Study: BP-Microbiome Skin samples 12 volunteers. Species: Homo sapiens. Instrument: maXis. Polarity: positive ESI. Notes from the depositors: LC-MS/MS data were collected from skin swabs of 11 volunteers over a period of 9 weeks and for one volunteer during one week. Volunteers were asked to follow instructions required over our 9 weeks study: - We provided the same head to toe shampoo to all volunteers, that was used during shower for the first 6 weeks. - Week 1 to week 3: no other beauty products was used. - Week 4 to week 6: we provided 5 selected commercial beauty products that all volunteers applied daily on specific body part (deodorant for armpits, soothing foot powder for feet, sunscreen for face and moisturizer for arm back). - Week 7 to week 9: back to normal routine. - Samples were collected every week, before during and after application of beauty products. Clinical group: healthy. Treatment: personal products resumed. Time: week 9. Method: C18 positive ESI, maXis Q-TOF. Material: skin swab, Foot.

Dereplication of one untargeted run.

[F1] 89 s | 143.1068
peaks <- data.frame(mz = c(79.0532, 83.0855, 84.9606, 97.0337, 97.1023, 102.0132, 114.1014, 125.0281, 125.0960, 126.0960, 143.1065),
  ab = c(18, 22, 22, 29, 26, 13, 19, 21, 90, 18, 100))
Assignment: Ion C8H15O2+, likely [M+H]+ of C8H14O2; structure open. Confidence 0.96.
Ranked candidates for C8H14O2 [M+H]+: Cyclohexylacetic acid, O=C(O)CC1CCCCC1 0.25; CCCC1CCCC(=O)O1 0.11; 4-butyl-2-methylidene-1,3-dioxolane, C=C1OCC(CCCC)O1 0.07; gamma-Octanolactone, CCCCC1CCC(=O)O1 0.06; other 0.51
Peak formulas, by exact mass: 79.0532: C6H7+; 83.0855: C6H11+; 97.1023: C7H13+; 125.0960: C8H13O+; 143.1065: C8H15O2+ (precursor)

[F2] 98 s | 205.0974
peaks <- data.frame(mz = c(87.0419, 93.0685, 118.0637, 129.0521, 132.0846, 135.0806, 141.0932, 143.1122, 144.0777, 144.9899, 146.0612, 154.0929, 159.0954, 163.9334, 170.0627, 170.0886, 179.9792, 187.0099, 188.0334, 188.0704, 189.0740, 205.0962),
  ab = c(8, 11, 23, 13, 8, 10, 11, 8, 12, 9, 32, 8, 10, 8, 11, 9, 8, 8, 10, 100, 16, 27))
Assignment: Ion C11H13N2O2+, likely [M+H]+ of C11H12N2O2; structure open. Confidence 0.90.
Ranked candidates for C11H12N2O2 [M+H]+: Tryptophan, NC(Cc1c[nH]c2ccccc12)C(=O)O 0.24; other 0.76
Peak formulas, by exact mass: 93.0685: C7H9+; 118.0637: C8H8N+; 135.0806: C9H11O+; 146.0612: C9H8NO+; 188.0704: C11H10NO2+; 205.0962: C11H13N2O2+ (precursor)

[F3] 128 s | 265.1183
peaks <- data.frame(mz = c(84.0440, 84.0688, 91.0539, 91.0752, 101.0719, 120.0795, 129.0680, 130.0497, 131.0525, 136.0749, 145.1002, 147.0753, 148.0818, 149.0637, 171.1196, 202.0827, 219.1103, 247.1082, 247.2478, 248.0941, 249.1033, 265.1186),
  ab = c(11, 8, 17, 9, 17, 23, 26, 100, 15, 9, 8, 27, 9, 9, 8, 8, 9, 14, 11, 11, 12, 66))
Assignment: Phenylacetylglutamine, NC(=O)CCC(NC(=O)Cc1ccccc1)C(=O)O; C13H16N2O4, [M+H]+. No standard was run. Confidence 1.00.
Ranked candidates for C13H16N2O4 [M+H]+: Phenylacetylglutamine, NC(=O)CCC(NC(=O)Cc1ccccc1)C(=O)O 1.00; other 0.00
Peak formulas, by exact mass: 84.0440: C4H6NO+; 91.0539: C7H7+ benzyl/tropylium; 91.0752: C4H11O2+; 101.0719: C4H9N2O+; 120.0795: C8H10N+; 130.0497: C5H8NO3+; 136.0749: C8H10NO+; 145.1002: C11H13+; 147.0753: C5H11N2O3+; 247.1082: C13H15N2O3+; 265.1186: C13H17N2O4+ (precursor)

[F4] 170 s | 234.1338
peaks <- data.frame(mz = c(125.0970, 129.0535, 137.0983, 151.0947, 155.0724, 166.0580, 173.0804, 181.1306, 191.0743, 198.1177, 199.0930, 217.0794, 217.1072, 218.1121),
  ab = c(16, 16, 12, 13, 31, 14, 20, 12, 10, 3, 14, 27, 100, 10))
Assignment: Composition C10H20NO5+; not identified further. Confidence 0.97.
Peak formulas, by exact mass: 125.0970: C8H13O+; 129.0535: C6H9O3+; 173.0804: C8H13O4+; 217.1072: C10H17O5+

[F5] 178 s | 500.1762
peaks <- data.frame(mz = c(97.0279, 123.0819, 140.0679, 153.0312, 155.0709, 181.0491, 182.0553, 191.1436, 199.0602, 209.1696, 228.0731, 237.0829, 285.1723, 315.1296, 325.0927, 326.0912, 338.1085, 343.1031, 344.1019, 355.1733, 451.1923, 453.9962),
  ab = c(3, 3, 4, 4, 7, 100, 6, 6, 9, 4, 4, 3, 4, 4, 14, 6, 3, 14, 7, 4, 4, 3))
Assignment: Ion C22H30NO12+, likely [M+NH4]+ of C22H26O12; structure open. Confidence 0.94.
Ranked candidates for C22H26O12 [M+NH4]+: 4-Hydroxy-2-methoxyphenol 1-O-(6-O-syringoyl)glucoside, COc1cc(O)ccc1OC1OC(COC(=O)c2cc(OC)c(O)c(OC)c2)C(O)C(O)C1O 0.23; COc1cc(OC2OC(COC(=O)c3cc(OC)c(O)c(OC)c3)C(O)C(O)C2O)ccc1O 0.12; other 0.65
Peak formulas, by exact mass: 155.0709: C8H11O3+; 181.0491: C9H9O4+; 191.1436: C13H19O+; 199.0602: C9H11O5+; 325.0927: C15H17O8+; 343.1031: C15H19O9+

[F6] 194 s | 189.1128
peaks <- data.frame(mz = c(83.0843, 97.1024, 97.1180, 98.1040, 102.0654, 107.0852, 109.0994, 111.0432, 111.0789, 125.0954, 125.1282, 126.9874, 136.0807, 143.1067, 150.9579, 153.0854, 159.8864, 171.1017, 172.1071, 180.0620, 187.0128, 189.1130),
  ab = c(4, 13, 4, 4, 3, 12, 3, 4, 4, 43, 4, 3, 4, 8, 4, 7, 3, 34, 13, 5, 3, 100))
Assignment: Ion C9H17O4+, likely [M+H]+ of C9H16O4; structure open. Confidence 0.95.
Ranked candidates for C9H16O4 [M+H]+: Azelaic acid, O=C(O)CCCCCCCC(=O)O 0.32; other 0.68
Peak formulas, by exact mass: 83.0843: C6H11+; 97.1024: C7H13+; 107.0852: C8H11+; 111.0432: C6H7O2+; 111.0789: C7H11O+; 125.0954: C8H13O+; 143.1067: C8H15O2+; 171.1017: C9H15O3+; 189.1130: C9H17O4+ (precursor)

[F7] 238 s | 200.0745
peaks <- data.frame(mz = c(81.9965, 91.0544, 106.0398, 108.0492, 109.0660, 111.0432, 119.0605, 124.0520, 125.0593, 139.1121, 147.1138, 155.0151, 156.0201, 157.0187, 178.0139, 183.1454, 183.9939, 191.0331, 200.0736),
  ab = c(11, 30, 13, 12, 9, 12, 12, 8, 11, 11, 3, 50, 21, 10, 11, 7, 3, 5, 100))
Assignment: Ion C9H14NO2S+, likely [M+H]+ of C9H13NO2S; structure open. Confidence 0.92.
Ranked candidates for C9H13NO2S [M+H]+: N1,N1,4-trimethylbenzene-1-sulfonamide, Cc1ccc(S(=O)(=O)N(C)C)cc1 0.37; Ethyl tosylamide, CCNS(=O)(=O)c1ccc(C)cc1 0.04; other 0.59
Peak formulas, by exact mass: 91.0544: C7H7+; 109.0660: C7H9O+; 111.0432: C6H7O2+; 125.0593: C7H9O2+; 155.0151: C7H7O2S+; 200.0736: C9H14NO2S+ (precursor)

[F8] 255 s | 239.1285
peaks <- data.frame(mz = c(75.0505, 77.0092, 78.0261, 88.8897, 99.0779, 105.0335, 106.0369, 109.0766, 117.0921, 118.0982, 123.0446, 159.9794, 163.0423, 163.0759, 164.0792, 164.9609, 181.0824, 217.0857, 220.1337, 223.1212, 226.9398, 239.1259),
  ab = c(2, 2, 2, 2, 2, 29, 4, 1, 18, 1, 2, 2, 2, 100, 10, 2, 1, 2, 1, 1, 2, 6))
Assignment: Ion C13H19O4+, likely [M+H]+ of C13H18O4; structure open. Class: Benzene and substituted derivatives. Confidence 0.98.
Ranked candidates for C13H18O4 [M+H]+: 1-(2-hydroxypropoxy)propan-2-yl benzoate, CC(O)COCC(C)OC(=O)c1ccccc1 0.30; 3-(3-hydroxypropoxy)propyl benzoate, O=C(OCCCOCCCO)c1ccccc1 0.12; 2-(2-hydroxypropoxy)propyl benzoate, CC(O)COC(C)COC(=O)c1ccccc1 0.06; 1-(1-hydroxypropan-2-yloxy)propan-2-yl benzoate, CC(CO)OCC(C)OC(=O)c1ccccc1 0.06; 2-(1-hydroxypropan-2-yloxy)propyl benzoate, CC(CO)OC(C)COC(=O)c1ccccc1 0.03; other 0.43
Peak formulas, by exact mass: 105.0335: C7H5O+; 117.0921: C6H13O2+; 163.0759: C10H11O2+; 239.1259: C13H19O4+ (precursor)

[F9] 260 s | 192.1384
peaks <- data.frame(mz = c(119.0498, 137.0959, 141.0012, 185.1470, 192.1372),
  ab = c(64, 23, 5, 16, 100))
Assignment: Composition C12H18NO+; not identified further. Confidence 1.00.
Peak formulas, by exact mass: 119.0498: C8H7O+; 137.0959: C9H13O+; 192.1372: C12H18NO+ (precursor)

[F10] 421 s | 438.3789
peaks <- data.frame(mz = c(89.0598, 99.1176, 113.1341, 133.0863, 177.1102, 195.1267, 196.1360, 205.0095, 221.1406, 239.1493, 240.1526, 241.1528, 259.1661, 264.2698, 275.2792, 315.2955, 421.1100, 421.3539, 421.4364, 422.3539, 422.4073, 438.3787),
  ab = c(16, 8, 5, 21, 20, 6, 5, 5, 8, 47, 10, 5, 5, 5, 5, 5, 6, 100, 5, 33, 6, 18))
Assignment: Ion C23H52NO6+, likely [M+NH4]+ of C23H48O6; structure open. Confidence 0.93.
Ranked candidates for C23H48O6 [M+NH4]+: 2-[2-[2-[2-(2-tridecoxyethoxy)ethoxy]ethoxy]ethoxy]ethanol, CCCCCCCCCCCCCOCCOCCOCCOCCOCCO 0.37; CCCCCCCCCCC(C)COCCOCCOCCOCCOCCO (in silico) 0.03; other 0.60
Peak formulas, by exact mass: 99.1176: C7H15+; 239.1493: C10H23O6+; 421.3539: C23H49O6+; 438.3787: C23H52NO6+ (precursor)

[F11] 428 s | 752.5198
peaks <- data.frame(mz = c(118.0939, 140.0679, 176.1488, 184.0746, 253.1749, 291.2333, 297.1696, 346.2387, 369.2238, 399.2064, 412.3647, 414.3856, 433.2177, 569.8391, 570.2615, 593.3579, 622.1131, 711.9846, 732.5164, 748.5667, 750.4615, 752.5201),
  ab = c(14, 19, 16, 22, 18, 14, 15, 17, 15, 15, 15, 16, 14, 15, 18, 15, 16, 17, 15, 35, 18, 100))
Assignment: [M+H]+ of PC 34:5, C42H74NO8P (rule-based lipid annotation).
Peak formulas, by exact mass: 291.2333: C19H31O2+; 297.1696: C16H25O5+; 346.2387: C21H32NO3+; 399.2064: C24H32O3P+; 593.3579: C33H54O7P+; 752.5201: C42H75NO8P+ (precursor)

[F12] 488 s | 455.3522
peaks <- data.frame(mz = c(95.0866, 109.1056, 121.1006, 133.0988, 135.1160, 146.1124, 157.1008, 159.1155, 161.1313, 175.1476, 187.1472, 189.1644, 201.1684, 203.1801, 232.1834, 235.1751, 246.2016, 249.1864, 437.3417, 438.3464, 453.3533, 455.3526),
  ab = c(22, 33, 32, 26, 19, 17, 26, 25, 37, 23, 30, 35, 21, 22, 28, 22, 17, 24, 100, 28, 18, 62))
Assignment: Composition C30H47O3+; not identified further. Confidence 0.99.
Peak formulas, by exact mass: 95.0866: C7H11+; 121.1006: C9H13+; 135.1160: C10H15+; 157.1008: C12H13+; 159.1155: C12H15+; 161.1313: C12H17+; 175.1476: C13H19+; 187.1472: C14H19+; 189.1644: C14H21+; 203.1801: C15H23+; 249.1864: C16H25O2+; 437.3417: C30H45O2+; 455.3526: C30H47O3+ (precursor)
